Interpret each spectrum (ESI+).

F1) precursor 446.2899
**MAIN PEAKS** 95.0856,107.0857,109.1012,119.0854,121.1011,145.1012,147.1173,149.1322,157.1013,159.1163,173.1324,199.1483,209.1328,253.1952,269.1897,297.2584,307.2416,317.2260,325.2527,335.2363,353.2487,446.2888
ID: The ion is C26H40NO5+. Class: Steroids and steroid derivatives. Confidence 0.99. It comes off at 4.2 min.
Chance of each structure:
  Glyco-delta22-omega-muricholic acid, CC(C=CC(=O)NCC(=O)O)C1CCC2C3C(O)C(O)C4CC(O)CCC4(C)C3CCC12C as [M+H-H2O]+ 0.06
  CC(=CCC(=O)NCC(=O)O)C1CCC2C3C(=O)CC4CC(O)CCC4(C)C3CCC12C as [M+H]+ (in silico) 0.04
  other 0.90
Assigned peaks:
  95.0856 C7H11+
  107.0857 C8H11+
  109.1012 C8H13+
  119.0854 C9H11+
  121.1011 C9H13+
  145.1012 C11H13+
  147.1173 C11H15+
  149.1322 C11H17+
  157.1013 C12H13+
  159.1163 C12H15+
  173.1324 C13H17+
  199.1483 C15H19+
  209.1328 C16H17+
  253.1952 C19H25+
  269.1897 C19H25O+
  297.2584 C22H33+
  307.2416 C23H31+
  317.2260 C24H29+
  325.2527 C23H33O+
  335.2363 C24H31O+
  353.2487 C24H33O2+ (loss of C2H7NO3)
  446.2888 precursor

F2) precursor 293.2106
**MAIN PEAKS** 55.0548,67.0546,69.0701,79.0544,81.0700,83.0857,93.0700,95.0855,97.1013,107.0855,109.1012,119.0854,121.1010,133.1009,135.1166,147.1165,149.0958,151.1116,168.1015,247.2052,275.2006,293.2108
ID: The ion is C18H29O3+. Class: Fatty Acyls. Confidence 1.00. It comes off at 4.3 min.
Assigned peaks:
  55.0548 C4H7+
  67.0546 C5H7+
  69.0701 C5H9+
  79.0544 C6H7+
  81.0700 C6H9+
  83.0857 C6H11+
  93.0700 C7H9+
  95.0855 C7H11+
  97.1013 C7H13+
  107.0855 C8H11+
  109.1012 C8H13+
  119.0854 C9H11+
  121.1010 C9H13+
  133.1009 C10H13+
  135.1166 C10H15+
  147.1165 C11H15+
  149.0958 C10H13O+
  151.1116 C10H15O+
  247.2052 C17H27O+ (loss of CH2O2)
  275.2006 C18H27O2+ (loss of H2O)
  293.2108 precursor

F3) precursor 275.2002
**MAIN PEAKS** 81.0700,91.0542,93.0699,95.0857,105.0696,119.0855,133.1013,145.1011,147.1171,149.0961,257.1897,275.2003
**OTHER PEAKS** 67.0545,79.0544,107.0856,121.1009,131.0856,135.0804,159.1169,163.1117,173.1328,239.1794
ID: The ion is C18H27O2+. Class: Fatty Acyls. Confidence 1.00. It comes off at 4.3 min.
Assigned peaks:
  67.0545 C5H7+
  79.0544 C6H7+
  81.0700 C6H9+
  91.0542 C7H7+
  93.0699 C7H9+
  95.0857 C7H11+
  105.0696 C8H9+
  107.0856 C8H11+
  119.0855 C9H11+
  121.1009 C9H13+
  131.0856 C10H11+
  133.1013 C10H13+
  135.0804 C9H11O+
  145.1011 C11H13+
  147.1171 C11H15+
  149.0961 C10H13O+
  159.1169 C12H15+
  163.1117 C11H15O+
  173.1328 C13H17+
  239.1794 C18H23+ (loss of 2 H2O)
  257.1897 C18H25O+ (loss of H2O)
  275.2003 precursor

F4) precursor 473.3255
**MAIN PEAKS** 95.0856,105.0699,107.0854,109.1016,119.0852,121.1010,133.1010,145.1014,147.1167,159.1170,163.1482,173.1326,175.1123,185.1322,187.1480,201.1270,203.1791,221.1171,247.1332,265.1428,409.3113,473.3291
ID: Level 3: related to the [M+H]+ ion of Platanic acid, CC(=O)C1CCC2(C(=O)O)CCC3(C)C(CCC4C5(C)CCC(O)C(C)(C)C5CCC43C)C12, with +O -H2 (+13.9793 Da). Formula C29H44O5, [M+H]+. The link is tentative. It comes off at 4.3 min.
Assigned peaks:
  95.0856 C7H11+
  105.0699 C8H9+
  107.0854 C8H11+
  109.1016 C8H13+
  119.0852 C9H11+
  121.1010 C9H13+
  133.1010 C10H13+
  145.1014 C11H13+
  147.1167 C11H15+
  159.1170 C12H15+
  163.1482 C12H19+
  173.1326 C13H17+
  175.1123 C12H15O+
  185.1322 C14H17+
  187.1480 C14H19+
  201.1270 C14H17O+
  203.1791 C15H23+
  221.1171 C13H17O3+
  247.1332 C15H19O3+
  409.3113 C28H41O2+ (loss of CH2O2 + H2O)
  473.3291 precursor

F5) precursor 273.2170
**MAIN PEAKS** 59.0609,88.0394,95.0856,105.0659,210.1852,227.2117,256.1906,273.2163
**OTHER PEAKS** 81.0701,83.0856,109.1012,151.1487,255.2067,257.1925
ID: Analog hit: Ser-C11:0 | CCCCCCCCCCC(=O)NC(CO)C(=O)O | [M+H]+ | delta -0.9840 | +HN -O. Formula C14H28N2O3, [M+H]+. The scaffold is a hypothesis. It comes off at 4.3 min.
Assigned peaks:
  59.0609 C2H7N2+
  81.0701 C6H9+
  83.0856 C6H11+
  88.0394 C3H6NO2+
  95.0856 C7H11+
  105.0659 C3H9N2O2+
  109.1012 C8H13+
  151.1487 C11H19+
  255.2067 C14H27N2O2+ (loss of H2O)
  256.1906 C14H26NO3+ (loss of NH3)
  273.2163 precursor

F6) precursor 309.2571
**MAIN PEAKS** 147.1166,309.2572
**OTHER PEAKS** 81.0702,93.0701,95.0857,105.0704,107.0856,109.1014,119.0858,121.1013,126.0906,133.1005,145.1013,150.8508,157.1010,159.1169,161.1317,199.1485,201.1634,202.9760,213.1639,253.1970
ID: The ion is C23H33+. May be an in-source fragment. Confidence 0.98. It comes off at 4.4 min.
Assigned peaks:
  81.0702 C6H9+
  93.0701 C7H9+
  95.0857 C7H11+
  105.0704 C8H9+
  107.0856 C8H11+
  109.1014 C8H13+
  119.0858 C9H11+
  121.1013 C9H13+
  133.1005 C10H13+
  145.1013 C11H13+
  147.1166 C11H15+
  157.1010 C12H13+
  159.1169 C12H15+
  161.1317 C12H17+
  199.1485 C15H19+
  201.1634 C15H21+
  213.1639 C16H21+ (loss of C7H12)
  309.2572 precursor

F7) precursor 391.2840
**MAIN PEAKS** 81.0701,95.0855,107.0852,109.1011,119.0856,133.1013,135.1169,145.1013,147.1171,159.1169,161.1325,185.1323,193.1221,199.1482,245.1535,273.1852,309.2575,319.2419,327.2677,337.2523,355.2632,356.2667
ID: Ion C24H39O4+, likely [M+H]+ of C24H38O4; structure open. Class: Steroids and steroid derivatives. Confidence 0.77. It comes off at 4.4 min.
Chance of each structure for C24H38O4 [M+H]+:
  3beta,6beta-Dihydroxychol-4-en-24-oic Acid, CC(CCC(=O)O)C1CCC2C3CC(O)C4=CC(O)CCC4(C)C3CCC12C 0.06
  3beta,7beta-Dihydroxychol-5-en-24-oic Acid, CC(CCC(=O)O)C1CCC2C3C(O)C=C4CC(O)CCC4(C)C3CCC12C 0.06
  other 0.88
Assigned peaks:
  81.0701 C6H9+
  95.0855 C7H11+
  107.0852 C8H11+
  109.1011 C8H13+
  119.0856 C9H11+
  133.1013 C10H13+
  135.1169 C10H15+
  145.1013 C11H13+
  147.1171 C11H15+
  159.1169 C12H15+
  161.1325 C12H17+
  185.1323 C14H17+
  193.1221 C12H17O2+
  199.1482 C15H19+
  245.1535 C16H21O2+
  273.1852 C18H25O2+
  309.2575 C23H33+ (loss of CH6O4)
  319.2419 C24H31+ (loss of H8O4)
  327.2677 C23H35O+ (loss of CH2O2 + H2O)
  337.2523 C24H33O+ (loss of 3 H2O)
  355.2632 C24H35O2+ (loss of 2 H2O)

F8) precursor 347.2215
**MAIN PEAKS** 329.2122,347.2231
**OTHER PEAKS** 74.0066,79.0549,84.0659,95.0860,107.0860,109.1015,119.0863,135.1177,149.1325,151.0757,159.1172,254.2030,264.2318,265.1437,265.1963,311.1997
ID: The ion is C21H31O4+. Class: Steroids and steroid derivatives. Confidence 0.99. It comes off at 4.4 min.
Chance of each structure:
  3a,11b,21-Trihydroxy-20-oxo-5b-pregnan-18-al, CC12CCC(O)CC1CCC1C2C(O)CC2(C=O)C(C(=O)CO)CCC12 as [M+H-H2O]+ 0.22
  CC12CCC3C(CCC4CCCCC43C)C1=CC(=O)C2C(=O)C(O)O as [M+H]+ 0.05
  CC12CCC(=O)C(C(=O)O)C1=CCC1C2CCC2(C)C1CCC2(C)O as [M+H]+ 0.04
  CC12CC(=O)C3C(CCC4CC(O)CCC43C)C1CCC2C(=O)C=O as [M+H]+ (in silico) 0.03
  other 0.66
Assigned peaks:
  79.0549 C6H7+
  95.0860 C7H11+
  107.0860 C8H11+
  109.1015 C8H13+
  119.0863 C9H11+
  135.1177 C10H15+
  149.1325 C11H17+
  151.0757 C9H11O2+
  159.1172 C12H15+
  254.2030 C19H26+•
  265.1437 C15H21O4+ (loss of C6H10)
  265.1963 C20H25+ (loss of CH6O4)
  311.1997 C21H27O2+ (loss of 2 H2O)
  329.2122 C21H29O3+ (loss of H2O)
  347.2231 precursor

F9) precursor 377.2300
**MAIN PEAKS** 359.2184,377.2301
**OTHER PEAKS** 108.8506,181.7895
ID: The ion is C20H34NaO5+. Confidence 0.95. It comes off at 4.4 min.
Assigned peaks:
  359.2184 C20H32NaO4+ (loss of H2O)
  377.2301 precursor

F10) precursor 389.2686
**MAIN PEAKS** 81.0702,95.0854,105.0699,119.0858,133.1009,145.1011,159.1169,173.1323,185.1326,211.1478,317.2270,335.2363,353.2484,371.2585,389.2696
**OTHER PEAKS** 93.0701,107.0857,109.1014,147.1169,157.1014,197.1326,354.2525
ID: The ion is C24H37O4+. Class: Steroids and steroid derivatives. Confidence 1.00. It comes off at 4.4 min.
Assigned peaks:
  81.0702 C6H9+
  93.0701 C7H9+
  95.0854 C7H11+
  105.0699 C8H9+
  107.0857 C8H11+
  109.1014 C8H13+
  119.0858 C9H11+
  133.1009 C10H13+
  145.1011 C11H13+
  147.1169 C11H15+
  157.1014 C12H13+
  159.1169 C12H15+
  173.1323 C13H17+
  185.1326 C14H17+
  197.1326 C15H17+
  211.1478 C16H19+
  317.2270 C24H29+ (loss of H8O4)
  335.2363 C24H31O+ (loss of 3 H2O)
  353.2484 C24H33O2+ (loss of 2 H2O)
  371.2585 C24H35O3+ (loss of H2O)
  389.2696 precursor

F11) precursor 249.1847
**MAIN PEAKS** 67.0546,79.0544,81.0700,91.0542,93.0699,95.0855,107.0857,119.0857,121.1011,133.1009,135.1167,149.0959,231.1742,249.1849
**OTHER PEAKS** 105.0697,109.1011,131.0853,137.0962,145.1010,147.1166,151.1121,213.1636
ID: The ion is C16H25O2+. Confidence 1.00. It comes off at 4.4 min.
Assigned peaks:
  67.0546 C5H7+
  79.0544 C6H7+
  81.0700 C6H9+
  91.0542 C7H7+
  93.0699 C7H9+
  95.0855 C7H11+
  105.0697 C8H9+
  107.0857 C8H11+
  109.1011 C8H13+
  119.0857 C9H11+
  121.1011 C9H13+
  131.0853 C10H11+
  133.1009 C10H13+
  135.1167 C10H15+
  137.0962 C9H13O+
  145.1010 C11H13+
  147.1166 C11H15+
  149.0959 C10H13O+
  151.1121 C10H15O+ (loss of C6H10O)
  213.1636 C16H21+ (loss of 2 H2O)
  231.1742 C16H23O+ (loss of H2O)
  249.1849 precursor

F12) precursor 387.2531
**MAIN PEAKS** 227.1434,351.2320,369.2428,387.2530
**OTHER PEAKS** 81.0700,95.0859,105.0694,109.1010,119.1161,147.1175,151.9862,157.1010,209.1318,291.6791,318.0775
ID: The ion is C24H35O4+. Class: Steroids and steroid derivatives. Confidence 0.99. It comes off at 4.5 min.
Assigned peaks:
  81.0700 C6H9+
  95.0859 C7H11+
  105.0694 C8H9+
  109.1010 C8H13+
  147.1175 C11H15+
  157.1010 C12H13+
  209.1318 C16H17+
  227.1434 C16H19O+
  351.2320 C24H31O2+ (loss of 2 H2O)
  369.2428 C24H33O3+ (loss of H2O)
  387.2530 precursor

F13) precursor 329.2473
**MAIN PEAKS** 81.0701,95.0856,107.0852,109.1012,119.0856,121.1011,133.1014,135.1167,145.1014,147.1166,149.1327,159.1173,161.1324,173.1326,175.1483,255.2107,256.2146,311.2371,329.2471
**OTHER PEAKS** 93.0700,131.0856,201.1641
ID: The ion is C22H33O2+. Class: Steroids and steroid derivatives. May be an in-source fragment. Confidence 1.00. It comes off at 4.5 min.
Assigned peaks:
  81.0701 C6H9+
  93.0700 C7H9+
  95.0856 C7H11+
  107.0852 C8H11+
  109.1012 C8H13+
  119.0856 C9H11+
  121.1011 C9H13+
  131.0856 C10H11+
  133.1014 C10H13+
  135.1167 C10H15+
  145.1014 C11H13+
  147.1166 C11H15+
  149.1327 C11H17+
  159.1173 C12H15+
  161.1324 C12H17+
  173.1326 C13H17+
  175.1483 C13H19+
  201.1641 C15H21+
  255.2107 C19H27+ (loss of C3H6O2)
  311.2371 C22H31O+ (loss of H2O)
  329.2471 precursor

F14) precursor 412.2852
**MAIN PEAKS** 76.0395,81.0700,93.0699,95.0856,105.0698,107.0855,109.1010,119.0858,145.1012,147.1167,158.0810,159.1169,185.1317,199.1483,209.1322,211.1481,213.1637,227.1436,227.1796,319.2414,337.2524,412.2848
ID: The ion is C26H38NO3+. Class: Steroids and steroid derivatives. Confidence 0.99. It comes off at 4.5 min.
Assigned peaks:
  76.0395 C2H6NO2+
  81.0700 C6H9+
  93.0699 C7H9+
  95.0856 C7H11+
  105.0698 C8H9+
  107.0855 C8H11+
  109.1010 C8H13+
  119.0858 C9H11+
  145.1012 C11H13+
  147.1167 C11H15+
  158.0810 C7H12NO3+
  159.1169 C12H15+
  185.1317 C14H17+
  199.1483 C15H19+
  209.1322 C16H17+
  211.1481 C16H19+
  213.1637 C16H21+
  227.1436 C16H19O+
  227.1796 C17H23+
  319.2414 C24H31+ (loss of C2H7NO3)
  337.2524 C24H33O+ (loss of C2H5NO2)
  412.2848 precursor

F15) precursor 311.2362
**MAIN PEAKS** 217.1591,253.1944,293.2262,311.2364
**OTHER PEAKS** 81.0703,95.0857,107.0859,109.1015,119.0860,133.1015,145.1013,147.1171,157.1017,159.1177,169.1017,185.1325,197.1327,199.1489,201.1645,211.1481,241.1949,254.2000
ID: The ion is C22H31O+. Confidence 0.99. It comes off at 4.5 min.
Assigned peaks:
  81.0703 C6H9+
  95.0857 C7H11+
  107.0859 C8H11+
  109.1015 C8H13+
  119.0860 C9H11+
  133.1015 C10H13+
  145.1013 C11H13+
  147.1171 C11H15+
  157.1017 C12H13+
  159.1177 C12H15+
  169.1017 C13H13+
  185.1325 C14H17+
  197.1327 C15H17+
  199.1489 C15H19+
  201.1645 C15H21+
  211.1481 C16H19+
  217.1591 C15H21O+ (loss of C7H10)
  241.1949 C18H25+ (loss of C4H6O)
  253.1944 C19H25+ (loss of C3H6O)
  293.2262 C22H29+ (loss of H2O)
  311.2364 precursor

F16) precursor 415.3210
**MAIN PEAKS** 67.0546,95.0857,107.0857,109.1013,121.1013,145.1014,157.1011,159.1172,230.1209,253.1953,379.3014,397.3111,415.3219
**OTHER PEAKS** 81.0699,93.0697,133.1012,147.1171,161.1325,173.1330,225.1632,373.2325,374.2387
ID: The ion is C27H43O3+. Class: Steroids and steroid derivatives. Confidence 1.00. It comes off at 4.5 min.
Assigned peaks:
  67.0546 C5H7+
  81.0699 C6H9+
  93.0697 C7H9+
  95.0857 C7H11+
  107.0857 C8H11+
  109.1013 C8H13+
  121.1013 C9H13+
  133.1012 C10H13+
  145.1014 C11H13+
  147.1171 C11H15+
  157.1011 C12H13+
  159.1172 C12H15+
  161.1325 C12H17+
  173.1330 C13H17+
  225.1632 C17H21+
  253.1953 C19H25+
  397.3111 C27H41O2+ (loss of H2O)
  415.3219 precursor

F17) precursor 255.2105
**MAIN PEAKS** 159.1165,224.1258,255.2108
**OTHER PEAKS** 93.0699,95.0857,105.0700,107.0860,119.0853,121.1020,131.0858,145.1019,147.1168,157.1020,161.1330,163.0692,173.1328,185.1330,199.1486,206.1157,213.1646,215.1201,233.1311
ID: The ion is C19H27+. Confidence 0.96. It comes off at 4.5 min.
Chance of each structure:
  Androsterone, CC12CCC3C(CCC4CC(O)CCC43C)C1CCC2=O as [M+H-2H2O]+ 0.17
  CC12CCCC1C1=CC=C3C=CCCC3(C)C1CC2 as [M+H]+ 0.16
  other 0.67
Assigned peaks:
  93.0699 C7H9+
  95.0857 C7H11+
  105.0700 C8H9+
  107.0860 C8H11+
  119.0853 C9H11+
  121.1020 C9H13+
  131.0858 C10H11+
  145.1019 C11H13+
  147.1168 C11H15+
  157.1020 C12H13+ (loss of C7H14)
  159.1165 C12H15+ (loss of C7H12)
  161.1330 C12H17+ (loss of C7H10)
  173.1328 C13H17+ (loss of C6H10)
  185.1330 C14H17+ (loss of C5H10)
  199.1486 C15H19+ (loss of C4H8)
  213.1646 C16H21+ (loss of C3H6)
  255.2108 precursor

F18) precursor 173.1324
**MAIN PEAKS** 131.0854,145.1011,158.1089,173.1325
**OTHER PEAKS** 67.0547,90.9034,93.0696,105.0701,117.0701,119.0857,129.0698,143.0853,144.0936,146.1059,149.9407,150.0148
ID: The ion is C13H17+. Confidence 1.00. It comes off at 4.5 min.
Assigned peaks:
  105.0701 C8H9+ (loss of C5H8)
  117.0701 C9H9+ (loss of C4H8)
  119.0857 C9H11+ (loss of C4H6)
  129.0698 C10H9+ (loss of C3H8)
  131.0854 C10H11+ (loss of C3H6)
  143.0853 C11H11+ (loss of C2H6)
  145.1011 C11H13+ (loss of C2H4)
  158.1089 C12H14+•
  173.1325 precursor

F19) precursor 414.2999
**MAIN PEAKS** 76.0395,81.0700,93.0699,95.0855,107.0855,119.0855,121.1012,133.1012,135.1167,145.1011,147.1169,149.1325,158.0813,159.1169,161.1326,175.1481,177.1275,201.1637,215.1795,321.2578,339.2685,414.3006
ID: The ion is C26H40NO3+. Class: Steroids and steroid derivatives. Confidence 1.00. It comes off at 4.5 min.
Assigned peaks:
  76.0395 C2H6NO2+
  81.0700 C6H9+
  93.0699 C7H9+
  95.0855 C7H11+
  107.0855 C8H11+
  119.0855 C9H11+
  121.1012 C9H13+
  133.1012 C10H13+
  135.1167 C10H15+
  145.1011 C11H13+
  147.1169 C11H15+
  149.1325 C11H17+
  158.0813 C7H12NO3+
  159.1169 C12H15+
  161.1326 C12H17+
  175.1481 C13H19+
  177.1275 C12H17O+
  201.1637 C15H21+
  215.1795 C16H23+
  321.2578 C24H33+ (loss of C2H7NO3)
  339.2685 C24H35O+ (loss of C2H5NO2)
  414.3006 precursor

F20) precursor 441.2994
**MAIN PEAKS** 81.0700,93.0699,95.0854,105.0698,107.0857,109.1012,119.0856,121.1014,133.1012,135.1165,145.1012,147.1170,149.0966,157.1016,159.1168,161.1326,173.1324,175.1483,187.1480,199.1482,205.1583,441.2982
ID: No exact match. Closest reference: Asiatic Acid, CC1CCC2(C(=O)O)CCC3(C)C(=CCC4C5(C)CC(O)C(O)C(C)(CO)C5CCC43C)C2C1C ([M+H-H2O]+ 471.3469), shifted by -30.0470 (-C2H6). Ion formula C28H41O4+. The formula is firmer than the structure. It comes off at 4.5 min.
Assigned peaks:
  81.0700 C6H9+
  93.0699 C7H9+
  95.0854 C7H11+
  105.0698 C8H9+
  107.0857 C8H11+
  109.1012 C8H13+
  119.0856 C9H11+
  121.1014 C9H13+
  133.1012 C10H13+
  135.1165 C10H15+
  145.1012 C11H13+
  147.1170 C11H15+
  157.1016 C12H13+
  159.1168 C12H15+
  161.1326 C12H17+
  173.1324 C13H17+
  175.1483 C13H19+
  187.1480 C14H19+
  199.1482 C15H19+
  205.1583 C14H21O+
  441.2982 precursor

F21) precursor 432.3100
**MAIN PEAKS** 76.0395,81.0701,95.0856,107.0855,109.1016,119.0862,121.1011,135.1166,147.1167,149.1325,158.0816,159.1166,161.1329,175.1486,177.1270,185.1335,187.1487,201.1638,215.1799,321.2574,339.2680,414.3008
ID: [M+H-H2O]+ of Glycoursodeoxycholic acid (C26H43NO5); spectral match. CC(CCC(=O)NCC(=O)O)C1CCC2C3C(O)CC4CC(O)CCC4(C)C3CCC12C. Belongs to Steroids and steroid derivatives. It comes off at 4.6 min.
Assigned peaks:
  76.0395 C2H6NO2+
  81.0701 C6H9+
  95.0856 C7H11+
  107.0855 C8H11+
  109.1016 C8H13+
  119.0862 C9H11+
  121.1011 C9H13+
  135.1166 C10H15+
  147.1167 C11H15+
  149.1325 C11H17+
  158.0816 C7H12NO3+
  159.1166 C12H15+
  161.1329 C12H17+
  175.1486 C13H19+
  177.1270 C12H17O+
  185.1335 C14H17+
  187.1487 C14H19+
  201.1638 C15H21+
  215.1799 C16H23+
  321.2574 C24H33+
  339.2680 C24H35O+ (loss of C2H7NO3)
  414.3008 C26H40NO3+ (loss of H2O)

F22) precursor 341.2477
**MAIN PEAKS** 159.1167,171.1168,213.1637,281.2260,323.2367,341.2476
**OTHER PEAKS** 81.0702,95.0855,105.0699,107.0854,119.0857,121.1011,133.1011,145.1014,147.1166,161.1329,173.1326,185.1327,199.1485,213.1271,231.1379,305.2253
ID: The ion is C23H33O2+. Class: Steroids and steroid derivatives. Confidence 1.00. It comes off at 4.6 min.
Assigned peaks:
  81.0702 C6H9+
  95.0855 C7H11+
  105.0699 C8H9+
  107.0854 C8H11+
  119.0857 C9H11+
  121.1011 C9H13+
  133.1011 C10H13+
  145.1014 C11H13+
  147.1166 C11H15+
  159.1167 C12H15+
  161.1329 C12H17+
  171.1168 C13H15+
  173.1326 C13H17+
  185.1327 C14H17+
  199.1485 C15H19+
  213.1271 C15H17O+
  213.1637 C16H21+
  231.1379 C15H19O2+
  281.2260 C21H29+ (loss of C2H4O2)
  305.2253 C23H29+ (loss of 2 H2O)
  323.2367 C23H31O+ (loss of H2O)
  341.2476 precursor

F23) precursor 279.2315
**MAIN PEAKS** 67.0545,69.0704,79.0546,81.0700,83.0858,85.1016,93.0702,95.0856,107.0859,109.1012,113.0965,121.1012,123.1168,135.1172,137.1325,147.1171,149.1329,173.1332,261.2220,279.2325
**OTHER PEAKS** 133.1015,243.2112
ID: The ion is C18H31O2+. Class: Fatty Acyls. Confidence 1.00. It comes off at 4.6 min.
Assigned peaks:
  67.0545 C5H7+
  69.0704 C5H9+
  79.0546 C6H7+
  81.0700 C6H9+
  83.0858 C6H11+
  85.1016 C6H13+
  93.0702 C7H9+
  95.0856 C7H11+
  107.0859 C8H11+
  109.1012 C8H13+
  113.0965 C7H13O+
  121.1012 C9H13+
  123.1168 C9H15+
  133.1015 C10H13+
  135.1172 C10H15+
  137.1325 C10H17+
  147.1171 C11H15+
  149.1329 C11H17+
  243.2112 C18H27+ (loss of 2 H2O)
  261.2220 C18H29O+ (loss of H2O)
  279.2325 precursor

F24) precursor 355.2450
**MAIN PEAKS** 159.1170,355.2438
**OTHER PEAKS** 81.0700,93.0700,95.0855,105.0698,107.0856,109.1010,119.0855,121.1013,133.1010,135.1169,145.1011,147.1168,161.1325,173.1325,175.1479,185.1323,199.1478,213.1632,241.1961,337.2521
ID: Best formula C18H36O5 as [M+Na]+; not identified further. It comes off at 4.6 min.
Assigned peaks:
  81.0700 C6H9+
  93.0700 C7H9+
  95.0855 C7H11+
  105.0698 C8H9+
  107.0856 C8H11+
  109.1010 C8H13+
  119.0855 C9H11+
  121.1013 C9H13+
  133.1010 C10H13+
  135.1169 C10H15+
  145.1011 C11H13+
  147.1168 C11H15+
  159.1170 C12H15+
  161.1325 C12H17+
  173.1325 C13H17+
  175.1479 C13H19+
  185.1323 C14H17+
  199.1478 C15H19+
  213.1632 C16H21+
  355.2438 precursor

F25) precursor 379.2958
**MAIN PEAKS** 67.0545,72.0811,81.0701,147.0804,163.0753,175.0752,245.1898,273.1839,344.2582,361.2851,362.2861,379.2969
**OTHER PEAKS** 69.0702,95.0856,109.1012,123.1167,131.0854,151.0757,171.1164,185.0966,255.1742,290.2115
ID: Ion C22H39N2O3+, likely [M+H]+ of C22H38N2O3; structure open. Confidence 0.89. It comes off at 4.6 min.
Assigned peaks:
  67.0545 C5H7+
  69.0702 C5H9+
  72.0811 C4H10N+
  81.0701 C6H9+
  95.0856 C7H11+
  109.1012 C8H13+
  123.1167 C9H15+
  131.0854 C10H11+
  147.0804 C10H11O+
  151.0757 C9H11O2+
  163.0753 C10H11O2+
  171.1164 C13H15+
  175.0752 C11H11O2+
  185.0966 C13H13O+
  245.1898 C17H25O+
  290.2115 C18H28NO2+ (loss of C4H11NO)
  344.2582 C22H34NO2+ (loss of H2O + NH3)
  361.2851 C22H37N2O2+ (loss of H2O)
  379.2969 precursor

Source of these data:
Organism: Rattus norvegicus
Instrument: Q Exactive
Preparation in this study: Cecum content extracted in 50% methanol, diluted 10x, 5 uL injected; C18 reverse-phase UHPLC on Thermo Q Exactive, positive mode LC-MS/MS.
Sample metadata: extract: 50% MeOH; material: cecum; setting: site MI; method: C18 reverse phase, positive mode, Q Exactive
Study: CMI - SEED - Cecum Metabolomics
